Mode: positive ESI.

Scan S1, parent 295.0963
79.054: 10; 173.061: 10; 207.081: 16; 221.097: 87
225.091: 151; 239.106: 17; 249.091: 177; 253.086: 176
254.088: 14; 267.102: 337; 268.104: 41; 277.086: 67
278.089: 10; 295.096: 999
Composition C18H15O4+; not identified further. Confidence 1.00. Observed at 202 s.
Fragment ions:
  295.096 = C18H15O4+ precursor
  277.086 = C18H13O3+ loss of H2O
  267.102 = C17H15O3+ loss of CO
  253.086 = C16H13O3+ loss of C2H2O
  249.091 = C17H13O2+ loss of CH2O2
  239.106 = C16H15O2+ loss of C2O2
  225.091 = C15H13O2+ loss of C3H2O2
  221.097 = C16H13O+ loss of C2H2O3
  207.081 = C15H11O+ loss of C3H4O3

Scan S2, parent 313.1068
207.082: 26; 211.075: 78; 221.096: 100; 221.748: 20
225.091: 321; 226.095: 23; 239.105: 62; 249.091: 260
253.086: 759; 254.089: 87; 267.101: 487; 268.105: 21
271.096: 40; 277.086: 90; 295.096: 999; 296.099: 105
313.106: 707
C18H17O5+; most likely C18H16O5 as [M+H]+. No structure assigned. Confidence 0.90. Observed at 202 s.
Fragment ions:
  313.106 = C18H17O5+ precursor
  295.096 = C18H15O4+ loss of H2O
  277.086 = C18H13O3+ loss of 2 H2O
  267.101 = C17H15O3+ loss of CH2O2
  253.086 = C16H13O3+ loss of C2H4O2
  249.091 = C17H13O2+ loss of CH2O2 + H2O
  225.091 = C15H13O2+ loss of C3H4O3
  221.096 = C16H13O+ loss of C2H4O4
  211.075 = C14H11O2+

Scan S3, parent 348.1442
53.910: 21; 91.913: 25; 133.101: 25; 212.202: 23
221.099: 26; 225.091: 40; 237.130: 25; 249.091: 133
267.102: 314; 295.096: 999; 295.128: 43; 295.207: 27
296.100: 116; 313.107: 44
C18H22NO6+; most likely C18H18O6 as [M+NH4]+. No structure assigned. Confidence 0.98. Observed at 203 s.
Fragment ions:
  313.107 = C18H17O5+ loss of H2O + NH3
  295.096 = C18H15O4+ loss of 2 H2O + NH3
  267.102 = C17H15O3+ loss of CH7NO3
  249.091 = C17H13O2+ loss of CH9NO4
  225.091 = C15H13O2+

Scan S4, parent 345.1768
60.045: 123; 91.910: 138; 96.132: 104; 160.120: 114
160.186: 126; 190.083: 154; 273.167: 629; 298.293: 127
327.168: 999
Not annotated. Observed at 205 s.

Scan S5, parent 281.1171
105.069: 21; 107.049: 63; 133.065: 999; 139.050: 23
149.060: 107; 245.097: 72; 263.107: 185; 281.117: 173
Composition C18H17O3+; not identified further. Class: Furanoid lignans. Confidence 0.98. Observed at 214 s.
Fragment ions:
  281.117 = C18H17O3+ precursor
  263.107 = C18H15O2+ loss of H2O
  245.097 = C18H13O+ loss of 2 H2O
  149.060 = C9H9O2+
  133.065 = C9H9O+
  107.049 = C7H7O+
Candidates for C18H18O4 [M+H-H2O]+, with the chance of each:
  30% Enterolactone, O=C1OCC(Cc2cccc(O)c2)C1Cc1cccc(O)c1
  70% other

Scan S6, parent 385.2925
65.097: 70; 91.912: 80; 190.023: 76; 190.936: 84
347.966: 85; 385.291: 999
Unknown. Observed at 211 s.

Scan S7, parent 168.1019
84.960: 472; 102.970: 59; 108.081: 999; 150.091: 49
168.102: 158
C9H14NO2+; most likely C9H13NO2 as [M+H]+. No structure assigned. Confidence 0.99. Observed at 207 s.
Fragment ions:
  168.102 = C9H14NO2+ precursor
  150.091 = C9H12NO+ loss of H2O
  108.081 = C7H10N+ loss of C2H4O2

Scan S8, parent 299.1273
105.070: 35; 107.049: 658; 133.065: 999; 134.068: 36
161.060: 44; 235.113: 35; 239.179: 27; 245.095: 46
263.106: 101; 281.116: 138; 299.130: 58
C18H18O4, seen as [M+H]+. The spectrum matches Enterolactone, O=C1OCC(Cc2cccc(O)c2)C1Cc1cccc(O)c1 (MSI level 2). Class: Lignans, neolignans and related compounds > Furanoid lignans. Observed at 214 s.
Fragment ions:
  299.130 = C18H19O4+ precursor
  281.116 = C18H17O3+ loss of H2O
  245.095 = C18H13O+ loss of 3 H2O
  161.060 = C10H9O2+
  133.065 = C9H9O+
  107.049 = C7H7O+ (piece *Cc1cccc(O)c1)
  105.070 = C8H9+

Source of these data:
Sample origin: Rattus
MS platform: Q Exactive
Preparation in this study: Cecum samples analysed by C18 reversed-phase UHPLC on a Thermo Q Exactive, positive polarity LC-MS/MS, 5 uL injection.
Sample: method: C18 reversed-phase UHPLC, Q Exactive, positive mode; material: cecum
Title: SEED - Rat Cecum
Keywords: SEED, CMI, rat, cecum
